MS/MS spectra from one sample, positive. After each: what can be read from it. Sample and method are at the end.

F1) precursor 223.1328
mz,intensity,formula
69.0705,17,C5H9+ (loss of C8H10O3)
97.0652,17,C6H9O+ (loss of C7H10O2)
97.1015,9,C7H13+ (loss of C6H6O3)
125.0236,10,C6H5O3+ (loss of C7H14)
125.0598,100,C7H9O2+ (loss of C6H10O)
153.0546,71,C8H9O3+ (loss of C5H10)
154.0625,17,C8H10O3+•
155.0702,24,C8H11O3+ (loss of C5H8)
167.1066,21,C10H15O2+ (loss of C3H4O)
223.1331,17,C13H19O3+ (precursor)
Ion formula C13H19O3+; adduct and structure open. Class: Pyrans. Estimated probability 1.00. Retention 4.3 min.

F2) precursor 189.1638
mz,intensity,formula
69.0705,9,C5H9+ (loss of C9H12)
81.0705,16,C6H9+ (loss of C8H12)
95.0860,15,C7H11+ (loss of C7H10)
105.0702,17,C8H9+ (loss of C6H12)
107.0860,7,C8H11+ (loss of C6H10)
119.0858,27,C9H11+ (loss of C5H10)
121.1014,6,C9H13+ (loss of C5H8)
133.1013,51,C10H13+ (loss of C4H8)
147.1169,35,C11H15+ (loss of C3H6)
189.1638,100,C14H21+ (precursor)
Ion formula C14H21+; adduct and structure open. Estimated probability 1.00. Retention 4.4 min.

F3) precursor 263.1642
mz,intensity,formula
70.0657,5,
119.0858,100,C9H11+ (loss of C7H12O3)
133.1012,7,C10H13+ (loss of C6H10O3)
159.1168,6,C12H15+ (loss of C4H8O3)
175.1478,23,C13H19+ (loss of C3H4O3)
185.1322,12,C14H17+ (loss of C2H6O3)
203.1432,44,C14H19O+ (loss of C2H4O2)
221.9460,12,
231.1383,13,C15H19O2+ (loss of CH4O)
263.1638,16,C16H23O3+ (precursor)
Ion formula C16H23O3+; adduct and structure open. Estimated probability 1.00. Retention 4.5 min.
Candidates for C16H22O3 [M+H]+, with the chance of each: 0.16 COC(=O)C1(C)CCCC2(C)C3CC=C(C=O)C2C31 | 0.06 Acutifolane A, C=CC1=CC(=O)C2(C(=O)OC)C(C)CCC2(C)C1C | 0.04 COC(=O)C12C=CC3(CC1)C(C)CCC3C2(C)C=O | 0.04 COC(=O)C1CCC2C13C=CC(C)(CC3)C2(C)C=O | 0.70 not listed

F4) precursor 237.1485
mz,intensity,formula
107.0858,79,C8H11+ (loss of C6H10O3)
111.0807,100,C7H11O+ (loss of C7H10O2)
121.1012,27,C9H13+ (loss of C5H8O3)
135.1169,30,C10H15+ (loss of C4H6O3)
163.1120,32,C11H15O+ (loss of C3H6O2)
173.1326,27,C13H17+ (loss of CH2O2 + H2O)
177.1273,40,C12H17O+ (loss of C2H4O2)
195.1381,44,C12H19O2+ (loss of C2H2O)
219.1379,41,C14H19O2+ (loss of H2O)
237.1484,50,C14H21O3+ (precursor)
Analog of 1,2-Dihydro-alpha-santonin (CC1=C2C3OC(=O)C(C)C3CCC2(C)CCC1=O); mass difference -12.0000, -C. Formula C14H20O3, [M+H]+. Treat the relationship as a lead only. Retention 4.5 min.

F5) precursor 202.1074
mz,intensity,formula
69.0704,5,C5H9+ (loss of C4H7NO4)
73.0290,10,C3H5O2+ (loss of C6H11NO2)
95.0495,8,C6H7O+ (loss of C3H9NO3)
98.0241,23,C4H4NO2+ (loss of C5H12O2)
100.0396,10,C4H6NO2+ (loss of C5H10O2)
116.0345,18,C4H6NO3+ (loss of C5H10O)
124.0758,27,C7H10NO+ (loss of C2H6O3)
142.0862,31,C7H12NO2+ (loss of C2H4O2)
184.0967,21,C9H14NO3+ (loss of H2O)
202.1073,100,C9H16NO4+ (precursor)
Ion formula C9H16NO4+; adduct and structure open. Class: Organooxygen compounds. Estimated probability 1.00. Retention 4.6 min.

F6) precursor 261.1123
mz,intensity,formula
83.0497,4,C5H7O+ (loss of C10H10O3)
91.0547,8,C7H7+ (loss of C8H10O4)
109.0650,2,C7H9O+ (loss of C8H8O3)
111.0442,2,C6H7O2+ (loss of C9H10O2)
131.0493,11,C9H7O+ (loss of C6H10O3)
155.0703,9,C8H11O3+ (loss of C7H6O)
159.0443,4,C10H7O2+ (loss of C5H10O2)
183.0652,35,C9H11O4+ (loss of C6H6)
222.8639,1,
261.1121,100,C15H17O4+ (precursor)
Ion formula C15H17O4+; adduct and structure open. Estimated probability 1.00. Retention 4.6 min.

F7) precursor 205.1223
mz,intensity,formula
107.0856,6,C8H11+ (loss of C5H6O2)
119.0854,6,C9H11+ (loss of C4H6O2)
121.1015,10,C9H13+ (loss of C4H4O2)
135.1171,10,C10H15+ (loss of C3H2O2)
145.1011,6,C11H13+ (loss of C2H4O2)
159.1168,19,C12H15+ (loss of CH2O2)
163.1119,34,C11H15O+ (loss of C2H2O)
177.1275,33,C12H17O+ (loss of CO)
187.1118,25,C13H15O+ (loss of H2O)
205.1222,100,C13H17O2+ (precursor)
Ion formula C13H17O2+; adduct and structure open. Estimated probability 1.00. Retention 4.7 min.

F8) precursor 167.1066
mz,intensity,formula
83.0132,36,C4H3O2+ (loss of C6H12)
93.0705,16,C7H9+ (loss of C3H6O2)
95.0859,9,C7H11+ (loss of C3H4O2)
107.0857,25,C8H11+ (loss of C2H4O2)
109.1015,18,C8H13+ (loss of C2H2O2)
121.1015,30,C9H13+ (loss of CH2O2)
125.0965,36,C8H13O+ (loss of C2H2O)
139.1118,25,C9H15O+ (loss of CO)
149.0958,8,C10H13O+ (loss of H2O)
167.1067,100,C10H15O2+ (precursor)
Ion formula C10H15O2+; adduct and structure open. Estimated probability 0.99. Retention 4.7 min.

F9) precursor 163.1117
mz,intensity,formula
93.0703,12,C7H9+ (loss of C4H6O)
105.0703,20,C8H9+ (loss of C3H6O)
107.0858,13,C8H11+ (loss of C3H4O)
117.0700,10,C9H9+ (loss of C2H6O)
121.1013,33,C9H13+ (loss of C2H2O)
130.0779,13,C10H10+•
135.1170,16,C10H15+ (loss of CO)
139.9822,15,
145.1013,43,C11H13+ (loss of H2O)
163.1117,100,C11H15O+ (precursor)
Ion formula C11H15O+; adduct and structure open. Estimated probability 1.00. Retention 4.9 min.

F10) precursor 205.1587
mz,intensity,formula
107.0858,40,C8H11+ (loss of C6H10O)
121.1014,78,C9H13+ (loss of C5H8O)
123.0807,21,C8H11O+ (loss of C6H10)
135.1169,66,C10H15+ (loss of C4H6O)
145.1012,20,C11H13+ (loss of C3H8O)
147.1168,46,C11H15+ (loss of C3H6O)
149.1325,50,C11H17+ (loss of C3H4O)
177.1637,24,C13H21+ (loss of CO)
187.1482,38,C14H19+ (loss of H2O)
205.1587,100,C14H21O+ (precursor)
Level 3: related to the [M+H-H2O]+ ion of 3-(2-methylpropyl)-3a,4,5,6-tetrahydro-2-benzofuran-1(3h)-one, CC(C)CC1OC(=O)C2=CCCCC21, with +C2H4 (+28.0313 Da). Ion formula C14H21O+. The link is tentative. Retention 4.9 min.

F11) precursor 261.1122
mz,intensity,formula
71.9112,3,
91.0547,100,C7H7+ (loss of C8H10O4)
111.0440,5,C6H7O2+ (loss of C9H10O2)
120.1074,3,
131.0491,6,C9H7O+ (loss of C6H10O3)
155.0697,4,
183.0657,17,C9H11O4+ (loss of C6H6)
210.2231,3,
217.9726,4,
261.1119,53,C15H17O4+ (precursor)
Ion formula C15H17O4+; adduct and structure open. Estimated probability 0.98. Retention 5.1 min.

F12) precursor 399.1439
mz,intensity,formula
91.0547,11,C7H7+
111.0445,12,C6H7O2+
116.1072,6,
125.0233,16,C6H5O3+
139.0391,100,C7H7O3+
140.0471,17,C7H8O3+•
195.0998,14,
293.0658,14,C14H13O7+ (loss of C8H10)
308.0897,13,C15H16O7+•
367.1151,6,
Best ion formula, uncertain: C22H23O7+. Estimated probability 0.82. Retention 5.1 min.

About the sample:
The study covers: Botrytis cinerea, Bacillus subtilis
Mass spectrometer: Q Exactive HF
Study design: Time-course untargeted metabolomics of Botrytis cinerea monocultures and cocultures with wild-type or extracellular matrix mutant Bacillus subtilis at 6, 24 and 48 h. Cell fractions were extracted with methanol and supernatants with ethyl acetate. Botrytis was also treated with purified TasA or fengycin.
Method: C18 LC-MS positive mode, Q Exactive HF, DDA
Project: Botrytis-Bacillus - Interaction
Accession: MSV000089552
